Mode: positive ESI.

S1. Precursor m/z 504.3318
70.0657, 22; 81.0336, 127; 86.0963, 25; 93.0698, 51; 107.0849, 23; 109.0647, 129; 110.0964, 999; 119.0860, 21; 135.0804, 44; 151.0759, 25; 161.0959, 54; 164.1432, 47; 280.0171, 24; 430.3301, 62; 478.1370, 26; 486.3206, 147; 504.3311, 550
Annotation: Ion formula C29H46NO6+; adduct and structure open. Confidence 1.00. It comes off at 259 s.
Peaks:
- 504.3311 C29H46NO6+ (precursor)
- 486.3206 C29H44NO5+ loss of H2O
- 430.3301 C27H44NO3+ loss of C2H2O3
- 164.1432 C11H18N+
- 161.0959 C11H13O+
- 135.0804 C9H11O+
- 110.0964 C7H12N+
- 109.0647 C7H9O+
- 93.0698 C7H9+
- 81.0336 C5H5O+

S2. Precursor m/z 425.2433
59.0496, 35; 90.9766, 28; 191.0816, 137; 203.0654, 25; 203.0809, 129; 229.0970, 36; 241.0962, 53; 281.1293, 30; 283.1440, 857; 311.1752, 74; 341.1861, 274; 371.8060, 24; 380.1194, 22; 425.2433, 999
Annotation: C25H33N2O4+; most likely C25H32N2O4 as [M+H]+. No structure assigned. Confidence 0.95. It comes off at 261 s.
Peaks:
- 425.2433 C25H33N2O4+ (precursor)
- 341.1861 C20H25N2O3+ loss of C5H8O
- 311.1752 C19H23N2O2+
- 283.1440 C17H19N2O2+
- 241.0962 C14H13N2O2+
- 229.0970 C13H13N2O2+
- 203.0809 C11H11N2O2+
- 191.0816 C10H11N2O2+
- 59.0496 C3H7O+

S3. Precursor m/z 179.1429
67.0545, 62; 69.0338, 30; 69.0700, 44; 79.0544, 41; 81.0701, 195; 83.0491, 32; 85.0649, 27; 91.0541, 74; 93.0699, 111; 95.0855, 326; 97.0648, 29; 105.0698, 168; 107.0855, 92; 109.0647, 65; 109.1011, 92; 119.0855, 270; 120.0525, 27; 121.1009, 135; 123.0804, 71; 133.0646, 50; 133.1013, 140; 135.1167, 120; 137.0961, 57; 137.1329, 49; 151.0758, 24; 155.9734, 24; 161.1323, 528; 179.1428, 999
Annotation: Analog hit: 10-Hydroxydecanoic acid | O=C(O)CCCCCCCCCO | [M+H-2H2O]+ | delta +26.0157 | +C2H2. That gives C12H19O+. Reads as C2H2 more (two carbons and a double bond). The link is tentative. It comes off at 266 s.
Peaks:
- 179.1428 C12H19O+ (precursor)
- 161.1323 C12H17+ loss of H2O
- 137.1329 C10H17+ loss of C2H2O
- 137.0961 C9H13O+ loss of C3H6
- 135.1167 C10H15+ loss of C2H4O
- 133.1013 C10H13+ loss of C2H6O
- 123.0804 C8H11O+ loss of C4H8
- 121.1009 C9H13+ loss of C3H6O
- 119.0855 C9H11+ loss of C3H8O
- 109.1011 C8H13+ loss of C4H6O
- 109.0647 C7H9O+ loss of C5H10
- 107.0855 C8H11+ loss of C4H8O
- 105.0698 C8H9+ loss of C4H10O
- 97.0648 C6H9O+ loss of C6H10
- 95.0855 C7H11+ loss of C5H8O
- 93.0699 C7H9+ loss of C5H10O
- 91.0541 C7H7+ loss of C5H12O
- 85.0649 C5H9O+ loss of C7H10
- 83.0491 C5H7O+ loss of C7H12
- 81.0701 C6H9+ loss of C6H10O
- 79.0544 C6H7+
- 69.0700 C5H9+
- 69.0338 C4H5O+
- 67.0545 C5H7+

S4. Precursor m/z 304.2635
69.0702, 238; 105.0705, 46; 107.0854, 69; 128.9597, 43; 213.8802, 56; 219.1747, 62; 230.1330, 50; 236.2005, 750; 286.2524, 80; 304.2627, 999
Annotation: C20H34NO+; most likely C20H33NO as [M+H]+. No structure assigned. Confidence 0.73. It comes off at 269 s.
Peaks:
- 304.2627 C20H34NO+ (precursor)
- 286.2524 C20H32N+ loss of H2O
- 236.2005 C15H26NO+ loss of C5H8
- 219.1747 C15H23O+ loss of C5H11N
- 107.0854 C8H11+
- 105.0705 C8H9+
- 69.0702 C5H9+

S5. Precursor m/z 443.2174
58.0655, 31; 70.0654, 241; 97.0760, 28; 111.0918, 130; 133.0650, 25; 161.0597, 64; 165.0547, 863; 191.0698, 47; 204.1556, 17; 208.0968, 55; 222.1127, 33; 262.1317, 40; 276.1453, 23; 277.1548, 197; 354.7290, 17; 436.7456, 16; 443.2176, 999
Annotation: Ion formula C24H31N2O6+; adduct and structure open. Confidence 0.99. It comes off at 275 s.
Peaks:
- 443.2176 C24H31N2O6+ (precursor)
- 277.1548 C15H21N2O3+
- 208.0968 C11H14NO3+
- 191.0698 C11H11O3+
- 165.0547 C9H9O3+
- 161.0597 C10H9O2+
- 111.0918 C6H11N2+
- 70.0654 C4H8N+

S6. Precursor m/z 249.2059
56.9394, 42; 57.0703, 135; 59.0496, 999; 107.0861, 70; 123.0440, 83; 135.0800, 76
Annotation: Ion formula probably C13H29O4+. Confidence 0.69. It comes off at 278 s.
Ranked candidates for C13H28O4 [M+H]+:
- Tripropylene glycol butyl ether, CCCCOC(CC)OC(C)COC(O)CC 0.11
- Tri(propylene glycol) butyl ether, CCCCOCC(C)OCC(C)OCC(C)O 0.06
- 1-[1-(2-butoxypropoxy)propan-2-yloxy]propan-2-ol, CCCCOC(C)COCC(C)OCC(C)O 0.04
- something else 0.79
Peaks:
- 107.0861 C8H11+
- 59.0496 C3H7O+
- 57.0703 C4H9+

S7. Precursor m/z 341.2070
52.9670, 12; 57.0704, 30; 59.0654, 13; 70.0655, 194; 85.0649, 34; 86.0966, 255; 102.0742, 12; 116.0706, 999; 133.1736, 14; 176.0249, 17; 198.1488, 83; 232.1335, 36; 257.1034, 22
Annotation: C17H29N2O5+; most likely C17H28N2O5 as [M+H]+. No structure assigned. Confidence 0.99. It comes off at 286 s.
Ranked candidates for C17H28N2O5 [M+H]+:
- CCC(C)C(=O)C(=O)NC(C(=O)N1CCCC1C(=O)O)C(C)CC (in silico) 0.08
- CCC(C)C(NC(=O)C(=O)CC(C)C)C(=O)N1CCCC1C(=O)O (in silico) 0.03
- something else 0.89
Peaks:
- 198.1488 C11H20NO2+
- 116.0706 C5H10NO2+
- 86.0966 C5H12N+
- 70.0655 C4H8N+

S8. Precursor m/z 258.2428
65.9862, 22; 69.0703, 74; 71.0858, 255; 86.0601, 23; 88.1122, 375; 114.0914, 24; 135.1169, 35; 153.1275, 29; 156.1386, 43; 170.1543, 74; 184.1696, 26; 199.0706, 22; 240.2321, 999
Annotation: C15H32NO2+; most likely C15H31NO2 as [M+H]+. No structure assigned. Class: Fatty Acyls. Confidence 1.00. It comes off at 292 s.
Ranked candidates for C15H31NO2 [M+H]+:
- 3-hydroxydecanoyl amylamine, CCCCCCCC(O)CC(=O)NCCCCC 0.27
- something else 0.73
Peaks:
- 240.2321 C15H30NO+ loss of H2O
- 170.1543 C10H20NO+ loss of C5H12O
- 156.1386 C9H18NO+
- 88.1122 C5H14N+
- 71.0858 C5H11+
- 69.0703 C5H9+

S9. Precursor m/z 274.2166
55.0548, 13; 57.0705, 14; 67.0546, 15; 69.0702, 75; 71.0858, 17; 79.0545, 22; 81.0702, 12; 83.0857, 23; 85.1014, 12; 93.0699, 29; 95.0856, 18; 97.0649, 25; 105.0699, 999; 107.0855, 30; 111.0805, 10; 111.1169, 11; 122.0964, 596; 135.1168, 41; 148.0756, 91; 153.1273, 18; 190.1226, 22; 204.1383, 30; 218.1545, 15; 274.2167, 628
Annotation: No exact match. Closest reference: 3-hydroxylauroyl phenethylamine, CCCCCCCCCC(O)CC(=O)NCCc1ccccc1 ([M+H-H2O]+ 302.2478), shifted by -28.0313 (-C2H4). That gives C18H28NO+. It comes off at 296 s.
Peaks:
- 274.2167 C18H28NO+ (precursor)
- 218.1545 C14H20NO+ loss of C4H8
- 204.1383 C13H18NO+ loss of C5H10
- 190.1226 C12H16NO+ loss of C6H12
- 153.1273 C10H17O+
- 148.0756 C9H10NO+
- 135.1168 C10H15+
- 122.0964 C8H12N+
- 111.0805 C7H11O+
- 107.0855 C8H11+
- 105.0699 C8H9+
- 97.0649 C6H9O+
- 95.0856 C7H11+
- 93.0699 C7H9+
- 85.1014 C6H13+
- 83.0857 C6H11+
- 81.0702 C6H9+
- 79.0545 C6H7+
- 71.0858 C5H11+
- 69.0702 C5H9+
- 67.0546 C5H7+
- 57.0705 C4H9+
- 55.0548 C4H7+

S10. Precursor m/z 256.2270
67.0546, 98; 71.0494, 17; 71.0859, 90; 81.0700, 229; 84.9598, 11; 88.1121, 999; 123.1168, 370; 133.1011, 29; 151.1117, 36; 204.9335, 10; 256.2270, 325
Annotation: C15H30NO2+; most likely C15H29NO2 as [M+H]+. No structure assigned. Confidence 0.86. It comes off at 304 s.
Peaks:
- 256.2270 C15H30NO2+ (precursor)
- 123.1168 C9H15+
- 88.1121 C5H14N+
- 81.0700 C6H9+
- 71.0859 C5H11+
- 67.0546 C5H7+

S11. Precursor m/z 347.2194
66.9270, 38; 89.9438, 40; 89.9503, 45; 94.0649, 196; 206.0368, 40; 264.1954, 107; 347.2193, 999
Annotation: Not annotated. It comes off at 305 s.

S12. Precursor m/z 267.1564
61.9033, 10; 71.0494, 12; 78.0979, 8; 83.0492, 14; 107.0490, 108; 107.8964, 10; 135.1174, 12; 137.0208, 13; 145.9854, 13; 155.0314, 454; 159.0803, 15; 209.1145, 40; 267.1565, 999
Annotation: C13H24NaO4+; most likely C13H24O4 as [M+Na]+. No structure assigned. Confidence 0.93. It comes off at 321 s.
Peaks:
- 267.1565 C13H24NaO4+ (precursor)
- 209.1145 C10H18NaO3+ loss of C3H6O
- 155.0314 C5H8NaO4+
- 107.0490 C7H7O+

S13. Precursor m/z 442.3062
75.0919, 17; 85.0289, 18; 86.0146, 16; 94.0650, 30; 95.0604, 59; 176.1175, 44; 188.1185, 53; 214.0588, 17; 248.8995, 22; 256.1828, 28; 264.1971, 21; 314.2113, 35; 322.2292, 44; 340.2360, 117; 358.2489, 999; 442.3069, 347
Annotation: C26H40N3O3+; most likely C26H39N3O3 as [M+H]+. No structure assigned. Confidence 0.94. It comes off at 324 s.
Peaks:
- 442.3069 C26H40N3O3+ (precursor)
- 358.2489 C21H32N3O2+ loss of C5H8O
- 188.1185 C11H14N3+
- 176.1175 C10H14N3+
- 95.0604 C5H7N2+

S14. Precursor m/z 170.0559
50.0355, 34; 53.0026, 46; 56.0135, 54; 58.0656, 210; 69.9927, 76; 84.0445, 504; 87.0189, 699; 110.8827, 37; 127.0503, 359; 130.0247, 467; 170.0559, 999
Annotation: Ion formula C6H8N3O3+; adduct and structure open. Confidence 1.00. It comes off at 332 s.
Peaks:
- 170.0559 C6H8N3O3+ (precursor)
- 130.0247 C3H4N3O3+ loss of C3H4
- 127.0503 C5H7N2O2+ loss of HNCO
- 87.0189 C2H3N2O2+ loss of C4H5NO
- 84.0445 C4H6NO+ loss of C2H2N2O2
- 69.9927 C2NO2+
- 58.0656 C3H8N+
- 56.0135 C2H2NO+
- 53.0026 C3HO+

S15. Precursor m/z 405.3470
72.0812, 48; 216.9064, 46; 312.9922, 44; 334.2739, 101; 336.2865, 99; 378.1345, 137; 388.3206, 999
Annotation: Ion formula C25H45N2O2+; adduct and structure open. Confidence 0.99. It comes off at 334 s.
Peaks:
- 388.3206 C25H42NO2+ loss of NH3
- 334.2739 C21H36NO2+ loss of C4H9N
- 72.0812 C4H10N+

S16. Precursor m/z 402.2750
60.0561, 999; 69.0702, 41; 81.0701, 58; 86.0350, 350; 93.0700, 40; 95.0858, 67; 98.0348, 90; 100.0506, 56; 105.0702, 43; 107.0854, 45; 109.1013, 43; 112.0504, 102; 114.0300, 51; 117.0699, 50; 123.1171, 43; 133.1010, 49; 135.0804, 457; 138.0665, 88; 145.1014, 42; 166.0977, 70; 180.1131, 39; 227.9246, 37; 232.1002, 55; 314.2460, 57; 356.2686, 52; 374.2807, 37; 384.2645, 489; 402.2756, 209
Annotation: C23H36N3O3+; most likely C23H35N3O3 as [M+H]+. No structure assigned. Confidence 0.70. It comes off at 351 s.
Peaks:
- 402.2756 C23H36N3O3+ (precursor)
- 384.2645 C23H34N3O2+ loss of H2O
- 356.2686 C22H34N3O+ loss of CH2O2
- 166.0977 C8H12N3O+
- 145.1014 C11H13+
- 138.0665 C6H8N3O+
- 135.0804 C9H11O+
- 133.1010 C10H13+
- 123.1171 C9H15+
- 117.0699 C9H9+
- 114.0300 C3H4N3O2+
- 112.0504 C4H6N3O+
- 109.1013 C8H13+
- 107.0854 C8H11+
- 105.0702 C8H9+
- 100.0506 C3H6N3O+
- 98.0348 C3H4N3O+
- 95.0858 C7H11+
- 93.0700 C7H9+
- 81.0701 C6H9+
- 69.0702 C5H9+

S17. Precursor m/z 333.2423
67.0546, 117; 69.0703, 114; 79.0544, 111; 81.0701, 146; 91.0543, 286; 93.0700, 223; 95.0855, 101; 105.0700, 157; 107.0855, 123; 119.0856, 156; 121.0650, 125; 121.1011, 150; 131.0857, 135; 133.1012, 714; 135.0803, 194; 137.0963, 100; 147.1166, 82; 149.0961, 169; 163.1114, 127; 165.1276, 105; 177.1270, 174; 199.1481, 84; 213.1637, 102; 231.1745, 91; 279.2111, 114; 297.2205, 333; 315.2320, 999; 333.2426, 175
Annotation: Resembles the [M+H-H2O]+ spectrum of Prostaglandin A1 (CCCCCC(O)C=CC1C=CC(=O)C1CCCCCCC(=O)O, m/z 319.2268); the precursor differs by +CH2. That gives C21H33O3+. The formula is firmer than the structure. It comes off at 357 s.
Peaks:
- 333.2426 C21H33O3+ (precursor)
- 315.2320 C21H31O2+ loss of H2O
- 297.2205 C21H29O+ loss of 2 H2O
- 213.1637 C16H21+
- 199.1481 C15H19+
- 149.0961 C10H13O+
- 147.1166 C11H15+
- 137.0963 C9H13O+
- 135.0803 C9H11O+
- 133.1012 C10H13+
- 131.0857 C10H11+
- 121.1011 C9H13+
- 121.0650 C8H9O+
- 119.0856 C9H11+
- 107.0855 C8H11+
- 105.0700 C8H9+
- 95.0855 C7H11+
- 93.0700 C7H9+
- 91.0543 C7H7+
- 81.0701 C6H9+
- 79.0544 C6H7+
- 69.0703 C5H9+
- 67.0546 C5H7+

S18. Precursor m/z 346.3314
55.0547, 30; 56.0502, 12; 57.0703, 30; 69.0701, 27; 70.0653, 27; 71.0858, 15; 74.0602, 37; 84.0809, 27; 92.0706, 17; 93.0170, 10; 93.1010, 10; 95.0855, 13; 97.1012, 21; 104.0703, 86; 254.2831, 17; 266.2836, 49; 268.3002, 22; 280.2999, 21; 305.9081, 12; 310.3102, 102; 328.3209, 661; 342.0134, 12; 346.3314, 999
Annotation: C20H44NO3+; most likely C20H43NO3 as [M+H]+. No structure assigned. Confidence 0.99. It comes off at 373 s.
Peaks:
- 346.3314 C20H44NO3+ (precursor)
- 328.3209 C20H42NO2+ loss of H2O
- 310.3102 C20H40NO+ loss of 2 H2O
- 266.2836 C18H36N+ loss of C2H8O3
- 104.0703 C4H10NO2+
- 84.0809 C5H10N+
- 74.0602 C3H8NO+
- 70.0653 C4H8N+
- 69.0701 C5H9+
- 57.0703 C4H9+
- 55.0547 C4H7+

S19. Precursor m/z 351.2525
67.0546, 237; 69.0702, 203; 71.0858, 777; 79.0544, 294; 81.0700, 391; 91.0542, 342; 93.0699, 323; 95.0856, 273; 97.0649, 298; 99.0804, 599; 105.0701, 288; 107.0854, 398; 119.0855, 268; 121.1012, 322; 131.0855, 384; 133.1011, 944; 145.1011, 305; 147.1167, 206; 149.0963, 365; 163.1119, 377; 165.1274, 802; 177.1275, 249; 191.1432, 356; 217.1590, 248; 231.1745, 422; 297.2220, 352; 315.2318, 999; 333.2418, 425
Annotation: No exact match. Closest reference: Oxandrolone, CC12COC(=O)CC1CCC1C2CCC2(C)C1CCC2(C)O ([M+H]+ 307.2268), shifted by +44.0262 (+C2H4O). Ion C21H35O4+, neutral C21H34O4. The link is tentative. It comes off at 390 s.
Peaks:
- 333.2418 C21H33O3+ loss of H2O
- 315.2318 C21H31O2+ loss of 2 H2O
- 297.2220 C21H29O+ loss of 3 H2O
- 231.1745 C16H23O+
- 217.1590 C15H21O+
- 191.1432 C13H19O+
- 177.1275 C12H17O+
- 165.1274 C11H17O+
- 163.1119 C11H15O+
- 149.0963 C10H13O+
- 147.1167 C11H15+
- 145.1011 C11H13+
- 133.1011 C10H13+
- 131.0855 C10H11+
- 121.1012 C9H13+
- 119.0855 C9H11+
- 107.0854 C8H11+
- 105.0701 C8H9+
- 99.0804 C6H11O+
- 97.0649 C6H9O+
- 95.0856 C7H11+
- 93.0699 C7H9+
- 91.0542 C7H7+
- 81.0700 C6H9+
- 79.0544 C6H7+
- 69.0702 C5H9+
- 67.0546 C5H7+

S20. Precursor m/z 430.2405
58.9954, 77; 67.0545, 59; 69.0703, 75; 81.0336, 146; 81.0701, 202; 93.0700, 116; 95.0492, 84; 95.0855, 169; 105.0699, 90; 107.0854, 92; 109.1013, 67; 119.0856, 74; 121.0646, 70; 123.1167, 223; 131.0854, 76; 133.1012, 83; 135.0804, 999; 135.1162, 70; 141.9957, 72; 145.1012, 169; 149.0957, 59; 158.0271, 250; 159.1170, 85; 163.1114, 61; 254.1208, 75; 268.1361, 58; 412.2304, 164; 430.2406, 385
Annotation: Level 4: C25H36NO3S+. It comes off at 394 s.
Peaks:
- 430.2406 C25H36NO3S+ (precursor)
- 412.2304 C25H34NO2S+ loss of H2O
- 268.1361 C14H22NO2S+
- 254.1208 C13H20NO2S+
- 163.1114 C11H15O+
- 159.1170 C12H15+
- 158.0271 C6H8NO2S+
- 149.0957 C10H13O+
- 145.1012 C11H13+
- 141.9957 C5H4NO2S+
- 135.1162 C10H15+
- 135.0804 C9H11O+
- 133.1012 C10H13+
- 131.0854 C10H11+
- 123.1167 C9H15+
- 121.0646 C8H9O+
- 119.0856 C9H11+
- 109.1013 C8H13+
- 107.0854 C8H11+
- 105.0699 C8H9+
- 95.0855 C7H11+
- 95.0492 C6H7O+
- 93.0700 C7H9+
- 81.0701 C6H9+
- 81.0336 C5H5O+
- 69.0703 C5H9+
- 67.0545 C5H7+
- 58.9954 C2H3S+

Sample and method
Source given for the study: environmental samples
Acquired on: Q Exactive
This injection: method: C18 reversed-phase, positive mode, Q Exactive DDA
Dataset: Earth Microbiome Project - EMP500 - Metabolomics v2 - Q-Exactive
